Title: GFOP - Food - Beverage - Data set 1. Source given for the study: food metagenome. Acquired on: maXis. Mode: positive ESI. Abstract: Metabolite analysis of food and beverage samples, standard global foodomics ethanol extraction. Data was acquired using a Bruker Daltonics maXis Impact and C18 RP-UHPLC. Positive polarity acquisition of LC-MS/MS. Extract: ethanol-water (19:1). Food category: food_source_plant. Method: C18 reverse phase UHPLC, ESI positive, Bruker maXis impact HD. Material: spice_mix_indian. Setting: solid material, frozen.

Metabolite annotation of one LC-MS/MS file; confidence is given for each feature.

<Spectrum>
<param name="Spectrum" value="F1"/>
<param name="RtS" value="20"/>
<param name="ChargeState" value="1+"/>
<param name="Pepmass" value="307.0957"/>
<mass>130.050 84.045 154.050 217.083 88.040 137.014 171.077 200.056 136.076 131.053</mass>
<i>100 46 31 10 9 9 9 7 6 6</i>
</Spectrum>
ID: Ion formula C11H19N2O6S+; adduct and structure open. Class: Carboxylic acids and derivatives. Confidence 0.99.
Peak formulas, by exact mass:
84.045 = C4H6NO+
88.040 = C3H6NO2+
130.050 = C5H8NO3+
136.076 = C8H10NO+
154.050 = C7H8NO3+
171.077 = C7H11N2O3+
200.056 = C8H10NO5+
217.083 = C8H13N2O5+
Possible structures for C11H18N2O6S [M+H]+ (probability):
Glutamyl-S-(C3H5)-Cysteine sulfoxide, CC=C[S+]([O-])CC(NC(=O)CCC(N)C(=O)O)C(=O)O, p=0.25
other, p=0.75

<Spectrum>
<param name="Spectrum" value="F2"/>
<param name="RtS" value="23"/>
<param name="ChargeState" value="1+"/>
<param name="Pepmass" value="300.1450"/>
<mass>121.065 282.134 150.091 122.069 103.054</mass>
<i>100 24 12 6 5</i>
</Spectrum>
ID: Likely formula C14H21NO6 ([M+H]+, ion C14H22NO6+). Confidence 0.98.
Peak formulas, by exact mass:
103.054 = C8H7+
121.065 = C8H9O+
150.091 = C9H12NO+
282.134 = C14H20NO5+
Possible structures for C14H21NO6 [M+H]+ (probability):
Oc1ccc(CCNCC2(O)OCC(O)C(O)C2O)cc1 (in silico), p=0.06
OCC1OC(O)(CNCCc2ccc(O)cc2)C(O)C1O (in silico), p=0.05
other, p=0.89

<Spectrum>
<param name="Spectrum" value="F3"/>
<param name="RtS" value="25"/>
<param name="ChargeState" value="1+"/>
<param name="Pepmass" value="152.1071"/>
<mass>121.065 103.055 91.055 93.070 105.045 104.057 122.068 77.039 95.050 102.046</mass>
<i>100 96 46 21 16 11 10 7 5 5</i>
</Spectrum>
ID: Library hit: N-Methyltyramine; C9H13NO; [M+H]+; CNCCc1ccc(O)cc1. Belongs to Benzenoids / Benzene and substituted derivatives.
Peak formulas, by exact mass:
77.039 = C6H5+ phenyl
91.055 = C7H7+ benzyl/tropylium
93.070 = C7H9+
95.050 = C6H7O+ from *c1ccc(O)cc1
103.055 = C8H7+
121.065 = C8H9O+

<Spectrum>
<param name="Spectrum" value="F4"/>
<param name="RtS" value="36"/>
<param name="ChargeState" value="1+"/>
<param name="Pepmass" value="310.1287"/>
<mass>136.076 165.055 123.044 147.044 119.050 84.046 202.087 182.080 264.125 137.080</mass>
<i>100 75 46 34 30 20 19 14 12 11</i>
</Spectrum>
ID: Likely formula C15H19NO6 ([M+H]+, ion C15H20NO6+). Class: Carboxylic acids and derivatives. Confidence 0.96.
Peak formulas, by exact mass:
119.050 = C8H7O+
123.044 = C7H7O2+
136.076 = C8H10NO+
147.044 = C9H7O2+
165.055 = C9H9O3+
202.087 = C12H12NO2+
Possible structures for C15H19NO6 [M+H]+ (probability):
CC(CCC(=O)NC(Cc1ccc(O)cc1)C(=O)O)C(=O)O (in silico), p=0.07
O=C(O)CCCCC(=O)NC(Cc1ccc(O)cc1)C(=O)O (in silico), p=0.07
other, p=0.86

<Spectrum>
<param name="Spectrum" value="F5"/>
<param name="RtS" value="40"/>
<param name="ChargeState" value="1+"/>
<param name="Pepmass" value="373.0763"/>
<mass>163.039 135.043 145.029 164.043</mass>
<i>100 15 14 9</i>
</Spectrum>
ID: Likely formula C15H16O11 ([M+H]+, ion C15H17O11+). Confidence 0.99.
Peak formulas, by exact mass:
145.029 = C9H5O2+
163.039 = C9H7O3+
Possible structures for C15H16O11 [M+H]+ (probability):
2-O-caffeoylglucaric acid, O=C(C=Cc1ccc(O)c(O)c1)OC(C(=O)O)C(O)C(O)C(O)C(=O)O, p=0.48
2-caffeoylaltraric acid, O=C(O)C(O)C(O)C(O)C(O)(C(=O)O)C(=O)C=Cc1ccc(O)c(O)c1, p=0.08
O=C(C=Cc1ccc(O)c(O)c1)OC(=O)C(O)C(O)C(O)C(O)C(=O)O, p=0.04
other, p=0.40

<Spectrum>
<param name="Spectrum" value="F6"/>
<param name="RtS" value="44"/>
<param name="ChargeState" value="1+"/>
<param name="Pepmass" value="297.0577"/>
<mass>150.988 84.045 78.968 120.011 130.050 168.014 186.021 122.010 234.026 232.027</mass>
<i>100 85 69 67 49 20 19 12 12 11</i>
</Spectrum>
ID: Likely formula C9H16N2O5S2 ([M+H]+, ion C9H17N2O5S2+). Class: Carboxylic acids and derivatives. Confidence 0.98.
Peak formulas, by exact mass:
84.045 = C4H6NO+
120.011 = C3H6NO2S+
122.010 = C3H8NS2+
130.050 = C5H8NO3+
150.988 = C4H7O2S2+
168.014 = C4H10NO2S2+
186.021 = C7H8NO3S+
232.027 = C8H10NO5S+
234.026 = C8H12NO3S2+
Possible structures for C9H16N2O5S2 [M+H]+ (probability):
CSSCC(NC(=O)CCC(N)C(=O)O)C(=O)O (in silico), p=0.22
other, p=0.78

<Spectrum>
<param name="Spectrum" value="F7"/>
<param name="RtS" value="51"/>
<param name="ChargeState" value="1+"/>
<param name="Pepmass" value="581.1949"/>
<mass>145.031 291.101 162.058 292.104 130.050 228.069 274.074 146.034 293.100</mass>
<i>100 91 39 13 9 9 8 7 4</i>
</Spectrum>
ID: Ion formula C22H37N4O10S2+; adduct and structure open. Class: Carboxylic acids and derivatives. Confidence 0.95.
Peak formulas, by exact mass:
130.050 = C5H8NO3+
145.031 = C6H9O2S+
162.058 = C6H12NO2S+
228.069 = C10H14NO3S+
274.074 = C11H16NO5S+

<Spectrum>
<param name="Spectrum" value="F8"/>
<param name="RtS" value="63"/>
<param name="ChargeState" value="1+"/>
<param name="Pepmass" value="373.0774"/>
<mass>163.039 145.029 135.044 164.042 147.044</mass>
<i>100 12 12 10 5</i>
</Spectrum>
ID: Likely formula C15H16O11 ([M+H]+, ion C15H17O11+). Confidence 0.99.
Peak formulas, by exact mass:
135.044 = C8H7O2+
145.029 = C9H5O2+
147.044 = C9H7O2+
163.039 = C9H7O3+
Possible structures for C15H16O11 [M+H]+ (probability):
2-O-caffeoylglucaric acid, O=C(C=Cc1ccc(O)c(O)c1)OC(C(=O)O)C(O)C(O)C(O)C(=O)O, p=0.48
2-caffeoylaltraric acid, O=C(O)C(O)C(O)C(O)C(O)(C(=O)O)C(=O)C=Cc1ccc(O)c(O)c1, p=0.08
O=C(C=Cc1ccc(O)c(O)c1)OC(=O)C(O)C(O)C(O)C(O)C(=O)O, p=0.04
other, p=0.40

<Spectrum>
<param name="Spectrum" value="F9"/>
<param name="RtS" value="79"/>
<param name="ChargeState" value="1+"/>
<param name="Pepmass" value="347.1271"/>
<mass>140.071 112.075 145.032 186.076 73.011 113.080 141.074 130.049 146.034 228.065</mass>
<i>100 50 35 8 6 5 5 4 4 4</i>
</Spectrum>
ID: Likely formula C14H22N2O6S ([M+H]+, ion C14H23N2O6S+). Class: Carboxylic acids and derivatives. Confidence 0.97.
Peak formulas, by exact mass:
73.011 = C3H5S+
112.075 = C6H10NO+
130.049 = C5H8NO3+
140.071 = C7H10NO2+
145.032 = C6H9O2S+
186.076 = C8H12NO4+
228.065 = C13H10NO3+
Possible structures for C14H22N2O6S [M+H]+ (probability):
C=CCSCC(NC(=O)CCC(NC(=O)CC)C(=O)O)C(=O)O (in silico), p=0.23
other, p=0.77

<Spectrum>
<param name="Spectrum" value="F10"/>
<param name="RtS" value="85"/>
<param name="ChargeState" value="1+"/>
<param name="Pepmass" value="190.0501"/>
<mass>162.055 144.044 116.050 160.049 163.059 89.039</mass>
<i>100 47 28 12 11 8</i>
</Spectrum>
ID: [M+H]+ of C10H7NO3. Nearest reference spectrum Kynurenic acid, O=C(O)c1cc(O)c2ccccc2n1; the fit is partial, so an isomer is as likely. Could also be 1-oxo-1,2-dihydroisoquinoline-3-carboxylic acid (O=C(O)c1cc2ccccc2c(=O)[nH]1).
Peak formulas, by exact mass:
89.039 = C7H5+
116.050 = C8H6N+
144.044 = C9H6NO+
162.055 = C9H8NO2+

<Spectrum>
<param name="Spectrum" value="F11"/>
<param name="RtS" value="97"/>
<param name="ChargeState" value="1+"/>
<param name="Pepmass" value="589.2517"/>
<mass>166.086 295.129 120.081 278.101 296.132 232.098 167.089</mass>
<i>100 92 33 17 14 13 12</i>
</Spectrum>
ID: Ion formula C28H37N4O10+; adduct and structure open. Confidence 1.00.
Peak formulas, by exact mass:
120.081 = C8H10N+
166.086 = C9H12NO2+
232.098 = C13H14NO3+
295.129 = C14H19N2O5+

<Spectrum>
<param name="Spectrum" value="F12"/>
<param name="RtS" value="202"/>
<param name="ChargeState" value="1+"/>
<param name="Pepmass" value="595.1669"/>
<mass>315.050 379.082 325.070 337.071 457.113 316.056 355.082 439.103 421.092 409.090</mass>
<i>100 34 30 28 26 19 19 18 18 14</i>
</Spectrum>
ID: Ion formula C27H31O15+; adduct and structure open. Confidence 1.00.
Peak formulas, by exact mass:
315.050 = C16H11O7+
325.070 = C18H13O6+
337.071 = C19H13O6+
355.082 = C19H15O7+
457.113 = C23H21O10+

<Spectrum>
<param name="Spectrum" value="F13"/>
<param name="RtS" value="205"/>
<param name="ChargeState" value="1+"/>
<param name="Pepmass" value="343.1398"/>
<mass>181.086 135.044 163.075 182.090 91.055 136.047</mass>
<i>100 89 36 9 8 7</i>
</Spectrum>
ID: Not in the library, but it fragments like 1-(4-hydroxyphenyl)-3-[(2R,3R,4S,5S,6R)-3,4,5-trihydroxy-6-(hydroxymethyl)oxan-2-yl]oxypropan-1-one (O=C(CCOC1OC(CO)C(O)C(O)C1O)c1ccc(O)cc1) offset by +14.0157 = +CH2. Likely C16H22O8, observed as [M+H]+. Suggests one more CH2 (methylated form or homolog). The link is tentative.
Peak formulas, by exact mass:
135.044 = C8H7O2+
163.075 = C10H11O2+
181.086 = C10H13O3+

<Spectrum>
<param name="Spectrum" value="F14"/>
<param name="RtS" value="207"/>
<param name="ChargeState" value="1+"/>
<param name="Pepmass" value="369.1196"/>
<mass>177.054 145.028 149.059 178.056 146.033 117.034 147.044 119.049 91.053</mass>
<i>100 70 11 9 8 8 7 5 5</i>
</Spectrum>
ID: Level 2: 4-Feruloylquinic acid | C17H20O9 | [M+H]+ | COc1cc(C=CC(=O)OC2C(O)CC(O)(C(=O)O)CC2O)ccc1O Could also be 3-O-Feruloylquinic acid (COc1cc(C=CC(=O)OC2CC(O)(C(=O)O)CC(O)C2O)ccc1O). (Organooxygen compounds).
Peak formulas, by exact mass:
117.034 = C8H5O+
145.028 = C9H5O2+
177.054 = C10H9O3+

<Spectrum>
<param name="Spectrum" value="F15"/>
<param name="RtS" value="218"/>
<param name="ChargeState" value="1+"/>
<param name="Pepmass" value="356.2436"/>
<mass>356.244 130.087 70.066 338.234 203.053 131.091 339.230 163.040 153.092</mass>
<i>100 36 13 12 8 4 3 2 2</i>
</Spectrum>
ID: Ion formula C19H34NO5+; adduct and structure open. Confidence 0.95.
Peak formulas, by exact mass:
70.066 = C4H8N+
130.087 = C6H12NO2+
153.092 = C9H13O2+
163.040 = C9H7O3+
338.234 = C19H32NO4+
356.244 = C19H34NO5+ (precursor)

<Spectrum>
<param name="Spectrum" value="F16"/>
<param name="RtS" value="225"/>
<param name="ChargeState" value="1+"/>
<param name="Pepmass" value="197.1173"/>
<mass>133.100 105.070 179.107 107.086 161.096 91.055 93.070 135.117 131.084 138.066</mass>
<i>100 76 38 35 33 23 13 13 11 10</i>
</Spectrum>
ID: [M+H]+, C11H16O3, CC1(C)CC(O)CC2(C)OC(=O)C=C12, Loliolide [level 2].
Peak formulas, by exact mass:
91.055 = C7H7+
93.070 = C7H9+
105.070 = C8H9+
107.086 = C8H11+
133.100 = C10H13+
135.117 = C10H15+
161.096 = C11H13O+
179.107 = C11H15O2+

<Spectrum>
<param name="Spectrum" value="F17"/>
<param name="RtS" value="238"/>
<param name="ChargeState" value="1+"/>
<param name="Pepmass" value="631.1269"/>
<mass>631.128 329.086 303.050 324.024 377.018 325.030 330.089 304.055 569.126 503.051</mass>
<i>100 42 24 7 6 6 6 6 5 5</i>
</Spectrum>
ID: Likely formula C27H28O16 ([M+Na]+, ion C27H28NaO16+). Confidence 0.95.
Peak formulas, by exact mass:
303.050 = C15H11O7+
324.024 = C15H9NaO7+•
329.086 = C14H17O9+
377.018 = C7H14NaO16+
569.126 = C26H26NaO13+
631.128 = C27H28NaO16+ (precursor)

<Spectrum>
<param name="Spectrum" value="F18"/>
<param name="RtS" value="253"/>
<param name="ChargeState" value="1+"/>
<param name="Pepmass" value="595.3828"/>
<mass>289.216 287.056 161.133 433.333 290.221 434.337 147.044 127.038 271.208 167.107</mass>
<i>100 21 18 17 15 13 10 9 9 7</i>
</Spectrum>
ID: Likely formula C33H54O9 ([M+H]+, ion C33H55O9+). Class: Steroids and steroid derivatives. Confidence 0.92.
Peak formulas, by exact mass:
127.038 = C6H7O3+
147.044 = C9H7O2+
161.133 = C12H17+
167.107 = C10H15O2+
287.056 = C15H11O6+
289.216 = C19H29O2+

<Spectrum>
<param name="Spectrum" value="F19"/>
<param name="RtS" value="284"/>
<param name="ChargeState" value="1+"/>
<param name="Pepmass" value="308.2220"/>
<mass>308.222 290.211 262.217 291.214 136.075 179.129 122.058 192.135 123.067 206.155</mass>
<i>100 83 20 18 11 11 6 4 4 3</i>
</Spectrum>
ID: Likely formula C18H29NO3 ([M+H]+, ion C18H30NO3+). Class: Pyridines and derivatives. Confidence 1.00.
Peak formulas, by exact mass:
206.155 = C13H20NO+
262.217 = C17H28NO+
290.211 = C18H28NO2+
308.222 = C18H30NO3+ (precursor)

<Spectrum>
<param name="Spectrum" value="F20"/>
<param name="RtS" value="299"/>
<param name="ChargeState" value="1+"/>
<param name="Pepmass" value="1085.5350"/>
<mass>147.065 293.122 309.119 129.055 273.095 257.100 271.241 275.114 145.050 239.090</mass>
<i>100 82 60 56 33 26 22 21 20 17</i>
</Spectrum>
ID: [M+H]+ of C50H84O25. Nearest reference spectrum Capsianoside ii, C=CC(C)(CCC=C(C)CCC=C(C)CCC=C(C)COC1OC(C)C(O)C(OC2OC(COC3OC(C)C(O)C(O)C3O)C(O)C(O)C2O)C1O)OC1OC(CO)C(O)C(O)C1OC1OC(CO)C(O)C(O)C1O; the fit is partial, so an isomer is as likely. Class: Prenol lipids.
Peak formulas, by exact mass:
129.055 = C6H9O3+
145.050 = C6H9O4+
147.065 = C6H11O4+
271.241 = C20H31+
309.119 = C12H21O9+

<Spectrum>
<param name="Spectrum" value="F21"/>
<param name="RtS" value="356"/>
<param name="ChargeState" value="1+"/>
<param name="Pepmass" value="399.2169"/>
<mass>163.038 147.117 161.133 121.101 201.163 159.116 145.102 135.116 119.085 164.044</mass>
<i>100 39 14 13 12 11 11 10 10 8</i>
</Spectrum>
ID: Likely formula C24H30O5 ([M+H]+, ion C24H31O5+). Class: Coumarins and derivatives. Confidence 0.94.
Peak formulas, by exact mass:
119.085 = C9H11+
121.101 = C9H13+
135.116 = C10H15+
145.102 = C11H13+
147.117 = C11H15+
159.116 = C12H15+
161.133 = C12H17+
163.038 = C9H7O3+
Possible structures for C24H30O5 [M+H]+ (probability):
Gumosin, CC1(O)C=CC2C(C)(C)C(O)CCC2(C)C1COc1ccc2ccc(=O)oc2c1, p=0.05
C=C(C)C(CCC(C)=CCCC(C)=CCOc1ccc2ccc(=O)oc2c1)OO, p=0.04
CC(=CCCC(C)=CCOc1ccc2ccc(=O)oc2c1)CC=CC(C)(C)OO, p=0.04
other, p=0.87

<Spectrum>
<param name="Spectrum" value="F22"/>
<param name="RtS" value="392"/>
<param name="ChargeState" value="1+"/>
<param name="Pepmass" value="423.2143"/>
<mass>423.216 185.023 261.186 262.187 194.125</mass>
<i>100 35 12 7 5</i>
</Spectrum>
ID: Likely formula C24H32O5 ([M+Na]+, ion C24H32NaO5+). Confidence 0.92.
Possible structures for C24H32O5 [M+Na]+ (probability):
CC1(O)CCC2C(C)(C)C(O)CCC2(C)C1COc1ccc2ccc(=O)oc2c1, p=0.07
10'R-karatavicinol, CC(=CCOc1ccc2ccc(=O)oc2c1)CCC=C(C)CCC(O)C(C)(C)O, p=0.07
other, p=0.86

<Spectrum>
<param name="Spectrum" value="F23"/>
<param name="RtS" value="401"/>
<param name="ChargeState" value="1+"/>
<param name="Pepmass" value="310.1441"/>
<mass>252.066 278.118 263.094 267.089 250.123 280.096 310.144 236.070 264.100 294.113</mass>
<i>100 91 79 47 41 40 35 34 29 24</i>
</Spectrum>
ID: Likely formula C19H19NO3 ([M+H]+, ion C19H20NO3+). Confidence 0.77.
Peak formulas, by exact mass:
236.070 = C15H10NO2+
250.123 = C17H16NO+
252.066 = C15H10NO3+
263.094 = C17H13NO2+•
267.089 = C16H13NO3+•
278.118 = C18H16NO2+
280.096 = C17H14NO3+
294.113 = C18H16NO3+
310.144 = C19H20NO3+ (precursor)
Possible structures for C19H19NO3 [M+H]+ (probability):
Koenigine, COc1cc2c(cc1O)[nH]c1c3c(c(C)cc12)OC(C)(C)C=C3, p=0.21
other, p=0.79

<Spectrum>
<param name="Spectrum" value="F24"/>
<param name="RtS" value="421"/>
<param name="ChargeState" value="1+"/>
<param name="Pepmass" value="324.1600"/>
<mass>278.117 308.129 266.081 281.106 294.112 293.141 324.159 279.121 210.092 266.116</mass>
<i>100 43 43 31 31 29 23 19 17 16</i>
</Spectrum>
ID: Ion formula C20H22NO3+; adduct and structure open. Confidence 0.99.
Peak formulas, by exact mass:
210.092 = C14H12NO+
266.081 = C16H12NO3+
278.117 = C18H16NO2+
281.106 = C17H15NO3+•
293.141 = C19H19NO2+•
294.112 = C18H16NO3+
308.129 = C19H18NO3+
324.159 = C20H22NO3+ (precursor)

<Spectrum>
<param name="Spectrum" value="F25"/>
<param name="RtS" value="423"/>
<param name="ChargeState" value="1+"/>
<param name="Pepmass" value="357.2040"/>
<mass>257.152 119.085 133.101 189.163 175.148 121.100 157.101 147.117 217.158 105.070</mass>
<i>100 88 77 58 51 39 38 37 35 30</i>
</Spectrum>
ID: Likely formula C20H30O4 ([M+Na]+, ion C20H30NaO4+). Confidence 0.90.
Peak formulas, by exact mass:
105.070 = C8H9+
119.085 = C9H11+
121.100 = C9H13+
133.101 = C10H13+
147.117 = C11H15+
157.101 = C12H13+
175.148 = C13H19+
189.163 = C14H21+
257.152 = C15H22NaO2+
Possible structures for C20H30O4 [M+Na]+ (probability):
Crispanone, CC=C(C)C(=O)OC1C=C(C)CCC2(O)C(C(C)C)CC(=O)C12C, p=0.18
Lapidine, CC=C(C)C(=O)OC1CC(C)=CC(=O)C2(C)CCC(O)(C(C)C)C12, p=0.09
other, p=0.73

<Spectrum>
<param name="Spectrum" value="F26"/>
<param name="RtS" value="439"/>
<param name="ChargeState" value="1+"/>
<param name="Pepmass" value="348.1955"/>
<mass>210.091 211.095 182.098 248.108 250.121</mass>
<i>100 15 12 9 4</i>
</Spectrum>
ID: Ion formula C23H26NO2+; adduct and structure open. Class: Indoles and derivatives. Confidence 0.97.
Peak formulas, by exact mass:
210.091 = C14H12NO+
Possible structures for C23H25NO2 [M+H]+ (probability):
C=C(C)C(O)CCC1(C)C=Cc2c(c(C)cc3c2[nH]c2ccccc23)O1, p=0.09
C=C(C)C(O)CCC1(C)C=Cc2c(ccc3c2[nH]c2ccc(C)cc23)O1, p=0.05
Cc1cc2c3ccccc3n3c2c2c1OC1(C)CC2C(CC1O)C3(C)C, p=0.04
other, p=0.82

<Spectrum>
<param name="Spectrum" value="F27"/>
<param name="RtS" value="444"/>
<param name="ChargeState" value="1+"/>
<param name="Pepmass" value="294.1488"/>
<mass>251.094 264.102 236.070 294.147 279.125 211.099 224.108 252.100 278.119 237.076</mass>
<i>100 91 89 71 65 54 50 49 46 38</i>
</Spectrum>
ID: Ion formula C19H20NO2+; adduct and structure open. Confidence 0.90.
Peak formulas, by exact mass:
211.099 = C14H13NO+•
224.108 = C15H14NO+
236.070 = C15H10NO2+
251.094 = C16H13NO2+•
264.102 = C17H14NO2+
279.125 = C18H17NO2+•
294.147 = C19H20NO2+ (precursor)
Possible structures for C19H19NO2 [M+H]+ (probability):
O-Methylmurrayamine A, COc1ccc2c(c1)[nH]c1c3c(c(C)cc12)OC(C)(C)C=C3, p=0.07
Dehydronuciferine, COc1cc2c3c(cc4ccccc4c3c1OC)N(C)CC2, p=0.07
Koenimbine, COc1ccc2[nH]c3c4c(c(C)cc3c2c1)OC(C)(C)C=C4, p=0.06
COc1cccc2c1[nH]c1c3c(c(C)cc12)OC(C)(C)C=C3, p=0.04
5-methoxy-3,3,8-trimethyl-11H-pyrano[3,2-a]carbazole, COc1cc2c([nH]c3ccc(C)cc32)c2c1OC(C)(C)C=C2, p=0.03
other, p=0.73

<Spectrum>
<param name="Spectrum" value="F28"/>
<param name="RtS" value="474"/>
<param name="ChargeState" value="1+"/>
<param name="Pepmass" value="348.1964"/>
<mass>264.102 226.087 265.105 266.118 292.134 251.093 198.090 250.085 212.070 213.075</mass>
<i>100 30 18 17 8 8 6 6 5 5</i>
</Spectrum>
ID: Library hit: Mahanine; C23H25NO2; [M+H]+; c1c(C)c2c(c3[nH]c4cc(O)ccc4c13)C=CC(C)(CCC=C(C)C)O2. Alternative with the same formula: Pyrafoline D (CC(C)=CCCC1(C)C=Cc2c(ccc3c2[nH]c2cc(O)c(C)cc23)O1).
Peak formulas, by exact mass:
212.070 = C13H10NO2+
226.087 = C14H12NO2+
264.102 = C17H14NO2+
266.118 = C17H16NO2+
292.134 = C19H18NO2+
